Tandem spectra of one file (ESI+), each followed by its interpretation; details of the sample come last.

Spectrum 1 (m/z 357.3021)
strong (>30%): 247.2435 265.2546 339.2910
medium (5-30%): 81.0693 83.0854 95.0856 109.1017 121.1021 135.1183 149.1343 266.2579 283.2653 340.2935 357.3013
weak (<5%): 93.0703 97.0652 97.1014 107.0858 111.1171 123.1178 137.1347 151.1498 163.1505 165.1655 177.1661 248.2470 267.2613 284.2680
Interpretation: [M+H]+ of MG 18:1, C21H40O4; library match, given at the level the spectrum supports. (monoacylglycerol). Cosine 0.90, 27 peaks. Retention time: 9.9 min.
Fragment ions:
357.3013 C21H41O4+ (precursor)
339.2910 C21H39O3+
283.2653 C18H35O2+
265.2546 C18H33O+
247.2435 C18H31+
177.1661 C13H21+
165.1655 C12H21+
163.1505 C12H19+
151.1498 C11H19+
149.1343 C11H17+
137.1347 C10H17+
135.1183 C10H15+
123.1178 C9H15+
121.1021 C9H13+
111.1171 C8H15+
109.1017 C8H13+
107.0858 C8H11+
97.1014 C7H13+
97.0652 C6H9O+
95.0856 C7H11+
93.0703 C7H9+
83.0854 C6H11+
81.0693 C6H9+

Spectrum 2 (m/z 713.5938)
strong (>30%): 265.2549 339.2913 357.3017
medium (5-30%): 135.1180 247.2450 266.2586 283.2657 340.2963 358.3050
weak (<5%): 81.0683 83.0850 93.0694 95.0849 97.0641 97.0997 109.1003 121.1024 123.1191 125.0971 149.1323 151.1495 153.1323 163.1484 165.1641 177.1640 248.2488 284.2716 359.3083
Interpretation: Ion formula C42H81O8+; adduct and structure open. Class: Glycerolipids. Confidence 0.99. Retention time: 9.9 min.
Fragment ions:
357.3017 C21H41O4+
339.2913 C21H39O3+
283.2657 C18H35O2+
265.2549 C18H33O+
247.2450 C18H31+
135.1180 C10H15+

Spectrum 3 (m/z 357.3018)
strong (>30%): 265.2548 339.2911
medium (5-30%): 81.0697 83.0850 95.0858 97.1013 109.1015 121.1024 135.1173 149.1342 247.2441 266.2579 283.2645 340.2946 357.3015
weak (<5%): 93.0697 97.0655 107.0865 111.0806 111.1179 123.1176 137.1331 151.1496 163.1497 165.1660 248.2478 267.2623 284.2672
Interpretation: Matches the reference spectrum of MG 18:1: C21H40O4, ion [M+H]+. Class: monoacylglycerol. Retention time: 9.9 min.
Fragment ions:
357.3015 C21H41O4+ (precursor)
339.2911 C21H39O3+
283.2645 C18H35O2+
265.2548 C18H33O+
247.2441 C18H31+
165.1660 C12H21+
163.1497 C12H19+
151.1496 C11H19+
149.1342 C11H17+
137.1331 C10H17+
135.1173 C10H15+
123.1176 C9H15+
121.1024 C9H13+
111.1179 C8H15+
111.0806 C7H11O+
109.1015 C8H13+
107.0865 C8H11+
97.1013 C7H13+
97.0655 C6H9O+
95.0858 C7H11+
93.0697 C7H9+
83.0850 C6H11+
81.0697 C6H9+

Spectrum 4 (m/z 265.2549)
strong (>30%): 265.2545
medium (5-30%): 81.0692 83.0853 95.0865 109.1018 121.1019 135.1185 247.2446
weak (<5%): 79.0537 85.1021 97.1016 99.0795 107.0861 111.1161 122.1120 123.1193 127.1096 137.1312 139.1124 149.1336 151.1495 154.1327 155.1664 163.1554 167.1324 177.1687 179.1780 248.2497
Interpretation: Ion formula C18H33O+; adduct and structure open. Class: Fatty Acyls. Possibly formed in the source. Confidence 1.00. Retention time: 9.9 min.
Fragment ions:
265.2545 C18H33O+ (precursor)
247.2446 C18H31+
151.1495 C11H19+
149.1336 C11H17+
139.1124 C9H15O+
135.1185 C10H15+
123.1193 C9H15+
121.1019 C9H13+
111.1161 C8H15+
109.1018 C8H13+
107.0861 C8H11+
99.0795 C6H11O+
97.1016 C7H13+
95.0865 C7H11+
85.1021 C6H13+
83.0853 C6H11+
81.0692 C6H9+
79.0537 C6H7+

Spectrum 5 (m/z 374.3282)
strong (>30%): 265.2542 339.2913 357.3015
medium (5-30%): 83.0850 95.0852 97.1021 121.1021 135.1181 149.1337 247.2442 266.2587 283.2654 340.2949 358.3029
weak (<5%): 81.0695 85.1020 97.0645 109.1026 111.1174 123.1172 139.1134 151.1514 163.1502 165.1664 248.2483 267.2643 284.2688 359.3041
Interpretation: [M+NH4]+ of MG 18:1, C21H40O4. Confidence 0.93. Retention time: 9.9 min.
Fragment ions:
357.3015 C21H41O4+
339.2913 C21H39O3+
283.2654 C18H35O2+
265.2542 C18H33O+
247.2442 C18H31+
149.1337 C11H17+
135.1181 C10H15+
123.1172 C9H15+
121.1021 C9H13+
109.1026 C8H13+
97.1021 C7H13+
95.0852 C7H11+
83.0850 C6H11+
81.0695 C6H9+

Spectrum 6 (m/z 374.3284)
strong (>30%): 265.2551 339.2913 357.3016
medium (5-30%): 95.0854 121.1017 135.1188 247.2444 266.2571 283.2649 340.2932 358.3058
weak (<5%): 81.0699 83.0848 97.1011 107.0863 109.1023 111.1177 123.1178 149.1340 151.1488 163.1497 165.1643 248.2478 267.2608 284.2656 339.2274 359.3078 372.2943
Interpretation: [M+NH4]+ of MG 18:1, C21H40O4. Confidence 0.93. Retention time: 10.0 min.
Fragment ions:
357.3016 C21H41O4+
339.2913 C21H39O3+
283.2649 C18H35O2+
265.2551 C18H33O+
247.2444 C18H31+
149.1340 C11H17+
135.1188 C10H15+
121.1017 C9H13+
95.0854 C7H11+
83.0848 C6H11+

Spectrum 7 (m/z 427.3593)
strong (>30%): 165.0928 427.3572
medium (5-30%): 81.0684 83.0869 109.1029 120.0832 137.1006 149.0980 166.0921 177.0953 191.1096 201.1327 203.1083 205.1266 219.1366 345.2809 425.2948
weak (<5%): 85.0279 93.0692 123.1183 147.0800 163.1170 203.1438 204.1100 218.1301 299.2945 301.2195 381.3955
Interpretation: Ion formula C29H47O2+; adduct and structure open. Class: Prenol lipids. Confidence 0.99. Retention time: 10.1 min.
Possible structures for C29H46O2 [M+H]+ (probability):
0.43 CC(C)=CCCC(C)=CCCC(C)CCCC1(C)CCc2c(C)c(O)c(C)c(C)c2O1
0.05 C=CC(C(C)CCC=C(C)CCCC(C)C)C1(C)CCc2c(C)c(O)c(C)c(C)c2O1
0.03 CC(C)=CCCC(C)=CCCC(C)=CCCC(C)CCc1c(C)c(O)c(C)c(C)c1O
0.49 something else
Fragment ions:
427.3572 C29H47O2+ (precursor)
345.2809 C23H37O2+
219.1366 C14H19O2+
203.1438 C14H19O+
203.1083 C13H15O2+
191.1096 C12H15O2+
165.0928 C10H13O2+
149.0980 C10H13O+
147.0800 C10H11O+
123.1183 C9H15+
109.1029 C8H13+
93.0692 C7H9+
85.0279 C4H5O2+
83.0869 C6H11+
81.0684 C6H9+

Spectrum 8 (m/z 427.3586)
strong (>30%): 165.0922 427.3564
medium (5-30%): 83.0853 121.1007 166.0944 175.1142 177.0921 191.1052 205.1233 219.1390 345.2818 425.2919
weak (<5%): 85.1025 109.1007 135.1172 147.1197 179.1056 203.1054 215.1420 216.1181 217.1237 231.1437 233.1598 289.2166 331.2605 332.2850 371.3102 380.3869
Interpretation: Ion formula C29H47O2+; adduct and structure open. Class: Prenol lipids. Confidence 0.99. Retention time: 10.1 min.
Possible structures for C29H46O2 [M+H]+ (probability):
0.43 CC(C)=CCCC(C)=CCCC(C)CCCC1(C)CCc2c(C)c(O)c(C)c(C)c2O1
0.05 C=CC(C(C)CCC=C(C)CCCC(C)C)C1(C)CCc2c(C)c(O)c(C)c(C)c2O1
0.03 CC(C)=CCCC(C)=CCCC(C)=CCCC(C)CCc1c(C)c(O)c(C)c(C)c1O
0.49 something else
Fragment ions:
427.3564 C29H47O2+ (precursor)
345.2818 C23H37O2+
289.2166 C19H29O2+
219.1390 C14H19O2+
217.1237 C14H17O2+
215.1420 C15H19O+
205.1233 C13H17O2+
179.1056 C11H15O2+
177.0921 C11H13O2+
175.1142 C12H15O+
165.0922 C10H13O2+
121.1007 C9H13+
83.0853 C6H11+

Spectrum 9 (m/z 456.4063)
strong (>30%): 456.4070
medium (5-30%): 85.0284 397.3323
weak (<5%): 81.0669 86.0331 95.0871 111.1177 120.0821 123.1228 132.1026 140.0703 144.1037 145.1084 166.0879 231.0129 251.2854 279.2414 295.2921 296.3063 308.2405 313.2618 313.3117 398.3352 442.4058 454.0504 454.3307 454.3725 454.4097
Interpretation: Level 3: CAR 20:0 | C27H53NO4 | [M+H]+. Retention time: 10.2 min.
Fragment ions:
456.4070 C27H54NO4+ (precursor)
397.3323 C24H45O4+
166.0879 C9H12NO2+
144.1037 C7H14NO2+
140.0703 C7H10NO2+
132.1026 C6H14NO2+
120.0821 C8H10N+
85.0284 C4H5O2+

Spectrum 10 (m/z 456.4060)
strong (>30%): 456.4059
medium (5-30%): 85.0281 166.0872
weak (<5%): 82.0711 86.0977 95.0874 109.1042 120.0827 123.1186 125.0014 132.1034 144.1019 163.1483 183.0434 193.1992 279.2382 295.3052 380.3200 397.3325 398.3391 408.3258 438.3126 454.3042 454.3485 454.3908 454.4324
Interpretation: Level 3: CAR 20:0 | C27H53NO4 | [M+H]+. Retention time: 10.2 min.
Fragment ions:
456.4059 C27H54NO4+ (precursor)
397.3325 C24H45O4+
166.0872 C9H12NO2+
163.1483 C12H19+
144.1019 C7H14NO2+
132.1034 C6H14NO2+
120.0827 C8H10N+
86.0977 C5H12N+
85.0281 C4H5O2+

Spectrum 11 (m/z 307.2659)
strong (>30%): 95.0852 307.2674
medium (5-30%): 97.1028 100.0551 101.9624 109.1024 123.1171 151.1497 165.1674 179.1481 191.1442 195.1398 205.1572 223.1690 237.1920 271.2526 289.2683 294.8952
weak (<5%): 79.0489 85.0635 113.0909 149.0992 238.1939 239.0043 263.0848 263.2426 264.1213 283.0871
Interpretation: Ion formula C20H35O2+; adduct and structure open. Confidence 0.96. Retention time: 10.2 min.
Fragment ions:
307.2674 C20H35O2+ (precursor)
223.1690 C14H23O2+
195.1398 C12H19O2+
191.1442 C13H19O+
151.1497 C11H19+
123.1171 C9H15+
109.1024 C8H13+
97.1028 C7H13+
95.0852 C7H11+
85.0635 C5H9O+

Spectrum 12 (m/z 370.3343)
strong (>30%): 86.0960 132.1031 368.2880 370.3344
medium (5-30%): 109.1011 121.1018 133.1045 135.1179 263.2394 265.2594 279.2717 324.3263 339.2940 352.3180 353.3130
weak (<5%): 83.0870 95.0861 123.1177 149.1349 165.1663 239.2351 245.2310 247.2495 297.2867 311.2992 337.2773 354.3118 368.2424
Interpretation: Likely formula C22H43NO3 ([M+H]+, ion C22H44NO3+). Class: Carboxylic acids and derivatives. Confidence 0.91. Retention time: 10.3 min.
Possible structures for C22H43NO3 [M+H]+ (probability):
0.37 Leu-C16:0, CCCCCCCCCCCCCCCC(=O)NC(CC(C)C)C(=O)O
0.15 N-Palmitoyl isoleucine, CCCCCCCCCCCCCCCC(=O)NC(C(=O)O)C(C)CC
0.48 something else
Fragment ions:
370.3344 C22H44NO3+ (precursor)
339.2940 C21H39O3+
324.3263 C21H42NO+
279.2717 C19H35O+
135.1179 C10H15+
132.1031 C6H14NO2+
123.1177 C9H15+
121.1018 C9H13+
109.1011 C8H13+
86.0960 C5H12N+

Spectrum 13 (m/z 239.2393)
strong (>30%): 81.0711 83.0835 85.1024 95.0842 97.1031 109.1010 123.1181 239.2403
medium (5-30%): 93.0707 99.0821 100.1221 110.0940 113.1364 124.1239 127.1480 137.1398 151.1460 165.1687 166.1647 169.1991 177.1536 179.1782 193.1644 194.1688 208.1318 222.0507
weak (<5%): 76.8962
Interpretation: Ion formula C16H31O+; adduct and structure open. Class: Fatty Acyls. Confidence 1.00. Retention time: 10.3 min.
Fragment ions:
239.2403 C16H31O+ (precursor)
127.1480 C9H19+
123.1181 C9H15+
109.1010 C8H13+
99.0821 C6H11O+
97.1031 C7H13+
95.0842 C7H11+
93.0707 C7H9+
85.1024 C6H13+
81.0711 C6H9+

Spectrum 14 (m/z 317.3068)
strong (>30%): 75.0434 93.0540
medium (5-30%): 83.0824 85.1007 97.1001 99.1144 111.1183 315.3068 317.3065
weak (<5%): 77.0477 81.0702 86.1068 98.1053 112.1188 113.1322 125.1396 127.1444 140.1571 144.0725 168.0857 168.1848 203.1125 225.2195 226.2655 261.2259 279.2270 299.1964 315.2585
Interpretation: [M+H]+ of MG O-16:0, C19H40O3. Confidence 0.90. Retention time: 10.3 min.
Fragment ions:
317.3065 C19H41O3+ (precursor)
111.1183 C8H15+
97.1001 C7H13+
93.0540 C3H9O3+
85.1007 C6H13+
75.0434 C3H7O2+

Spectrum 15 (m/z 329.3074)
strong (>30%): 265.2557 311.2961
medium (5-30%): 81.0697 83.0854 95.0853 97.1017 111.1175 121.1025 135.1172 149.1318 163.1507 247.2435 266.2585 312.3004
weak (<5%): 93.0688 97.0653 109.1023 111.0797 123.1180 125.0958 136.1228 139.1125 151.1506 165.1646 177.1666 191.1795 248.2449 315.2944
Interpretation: Likely formula C20H40O3 ([M+H]+, ion C20H41O3+). Class: Fatty Acyls. Confidence 0.99. Retention time: 10.3 min.
Possible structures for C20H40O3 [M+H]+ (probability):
0.09 ethyl 12-hydroxyoctadecanoate, CCCCCCC(O)CCCCCCCCCCC(=O)OCC
0.07 ethyl 10-hydroxyoctadecanoate, CCCCCCCCC(O)CCCCCCCCC(=O)OCC
0.06 ethyl 9-hydroxyoctadecanoate, CCCCCCCCCC(O)CCCCCCCC(=O)OCC
0.78 something else
Fragment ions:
311.2961 C20H39O2+
265.2557 C18H33O+
247.2435 C18H31+
163.1507 C12H19+
149.1318 C11H17+
135.1172 C10H15+
121.1025 C9H13+
111.1175 C8H15+
97.1017 C7H13+
95.0853 C7H11+
83.0854 C6H11+
81.0697 C6H9+

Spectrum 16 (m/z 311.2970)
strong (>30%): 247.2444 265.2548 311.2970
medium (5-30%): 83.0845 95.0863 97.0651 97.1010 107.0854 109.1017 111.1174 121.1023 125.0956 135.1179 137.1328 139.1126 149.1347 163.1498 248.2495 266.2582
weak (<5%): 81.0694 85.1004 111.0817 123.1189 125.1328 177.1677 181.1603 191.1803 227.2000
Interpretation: C20H38O2, seen as [M+H]+: FA 18:1 ethyl ester. Double-bond position and branching are not determined. (fatty acid ester) Possibly an in-source product of scan 15. Retention time: 10.4 min.
Fragment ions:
311.2970 C20H39O2+ (precursor)
265.2548 C18H33O+
247.2444 C18H31+
181.1603 C12H21O+
163.1498 C12H19+
149.1347 C11H17+
139.1126 C9H15O+
137.1328 C10H17+
135.1179 C10H15+
125.1328 C9H17+
125.0956 C8H13O+
123.1189 C9H15+
121.1023 C9H13+
111.1174 C8H15+
111.0817 C7H11O+
109.1017 C8H13+
107.0854 C8H11+
97.1010 C7H13+
97.0651 C6H9O+
95.0863 C7H11+
85.1004 C6H13+
83.0845 C6H11+
81.0694 C6H9+

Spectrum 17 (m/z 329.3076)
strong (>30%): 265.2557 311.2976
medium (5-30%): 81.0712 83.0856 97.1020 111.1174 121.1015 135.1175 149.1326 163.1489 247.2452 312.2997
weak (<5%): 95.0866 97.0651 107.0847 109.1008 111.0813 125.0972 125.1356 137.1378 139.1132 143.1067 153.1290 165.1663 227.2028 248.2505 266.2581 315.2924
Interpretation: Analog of Methyl 12-hydroxyoctadecanoate (CCCCCCC(O)CCCCCCCCCCC(=O)OC); mass difference +14.0157, +CH2. (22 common, 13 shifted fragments) That gives C20H40O3 ([M+H]+). Suggests one more CH2 (methylated form or homolog). The link is tentative. Retention time: 10.4 min.
Fragment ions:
311.2976 C20H39O2+
265.2557 C18H33O+
247.2452 C18H31+
227.2028 C14H27O2+
165.1663 C12H21+
163.1489 C12H19+
153.1290 C10H17O+
149.1326 C11H17+
143.1067 C8H15O2+
139.1132 C9H15O+
135.1175 C10H15+
125.0972 C8H13O+
121.1015 C9H13+
111.1174 C8H15+
111.0813 C7H11O+
109.1008 C8H13+
107.0847 C8H11+
97.1020 C7H13+
97.0651 C6H9O+
95.0866 C7H11+
83.0856 C6H11+
81.0712 C6H9+

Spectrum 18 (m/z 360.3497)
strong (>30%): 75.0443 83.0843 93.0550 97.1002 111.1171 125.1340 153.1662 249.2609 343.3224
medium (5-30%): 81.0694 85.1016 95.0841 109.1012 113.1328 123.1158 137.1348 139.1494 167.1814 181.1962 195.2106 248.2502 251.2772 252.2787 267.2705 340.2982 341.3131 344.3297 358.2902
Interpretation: Likely formula C21H42O3 ([M+NH4]+, ion C21H46NO3+). Confidence 0.94. Retention time: 10.4 min.
Fragment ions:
343.3224 C21H43O3+
267.2705 C18H35O+
251.2772 C18H35+
249.2609 C18H33+
195.2106 C14H27+
181.1962 C13H25+
167.1814 C12H23+
153.1662 C11H21+
139.1494 C10H19+
137.1348 C10H17+
125.1340 C9H17+
123.1158 C9H15+
113.1328 C8H17+
111.1171 C8H15+
109.1012 C8H13+
97.1002 C7H13+
93.0550 C3H9O3+
85.1016 C6H13+
83.0843 C6H11+
81.0694 C6H9+
75.0443 C3H7O2+

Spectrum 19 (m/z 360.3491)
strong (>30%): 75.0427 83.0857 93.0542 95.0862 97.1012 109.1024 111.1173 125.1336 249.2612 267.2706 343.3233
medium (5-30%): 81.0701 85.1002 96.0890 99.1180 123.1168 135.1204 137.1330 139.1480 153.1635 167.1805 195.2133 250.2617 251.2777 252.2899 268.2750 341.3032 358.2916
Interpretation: Likely formula C21H42O3 ([M+NH4]+, ion C21H46NO3+). Confidence 0.96. Retention time: 10.4 min.
Fragment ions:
343.3233 C21H43O3+
267.2706 C18H35O+
249.2612 C18H33+
195.2133 C14H27+
167.1805 C12H23+
153.1635 C11H21+
139.1480 C10H19+
137.1330 C10H17+
125.1336 C9H17+
123.1168 C9H15+
111.1173 C8H15+
109.1024 C8H13+
99.1180 C7H15+
97.1012 C7H13+
95.0862 C7H11+
93.0542 C3H9O3+
85.1002 C6H13+
83.0857 C6H11+
81.0701 C6H9+
75.0427 C3H7O2+

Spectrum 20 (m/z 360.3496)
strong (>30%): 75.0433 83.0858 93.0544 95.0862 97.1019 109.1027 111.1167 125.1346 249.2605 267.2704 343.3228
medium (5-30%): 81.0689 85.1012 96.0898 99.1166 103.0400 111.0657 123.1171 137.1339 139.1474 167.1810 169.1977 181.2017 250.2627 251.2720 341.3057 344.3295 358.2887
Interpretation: Likely formula C21H42O3 ([M+NH4]+, ion C21H46NO3+). Confidence 0.95. Retention time: 10.4 min.
Fragment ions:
343.3228 C21H43O3+
267.2704 C18H35O+
251.2720 C18H35+
249.2605 C18H33+
169.1977 C12H25+
167.1810 C12H23+
139.1474 C10H19+
137.1339 C10H17+
125.1346 C9H17+
123.1171 C9H15+
111.1167 C8H15+
109.1027 C8H13+
103.0400 C4H7O3+
99.1166 C7H15+
97.1019 C7H13+
95.0862 C7H11+
93.0544 C3H9O3+
85.1012 C6H13+
83.0858 C6H11+
81.0689 C6H9+
75.0433 C3H7O2+

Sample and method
Sample origin: Mus musculus
Mass spectrometer: maXis
Study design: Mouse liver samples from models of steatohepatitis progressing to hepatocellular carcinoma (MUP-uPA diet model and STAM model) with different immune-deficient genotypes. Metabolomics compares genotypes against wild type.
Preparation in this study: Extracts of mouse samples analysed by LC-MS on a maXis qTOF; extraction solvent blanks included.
This injection: model: MUP-uPA; genotype: Cd8a knockout
Project: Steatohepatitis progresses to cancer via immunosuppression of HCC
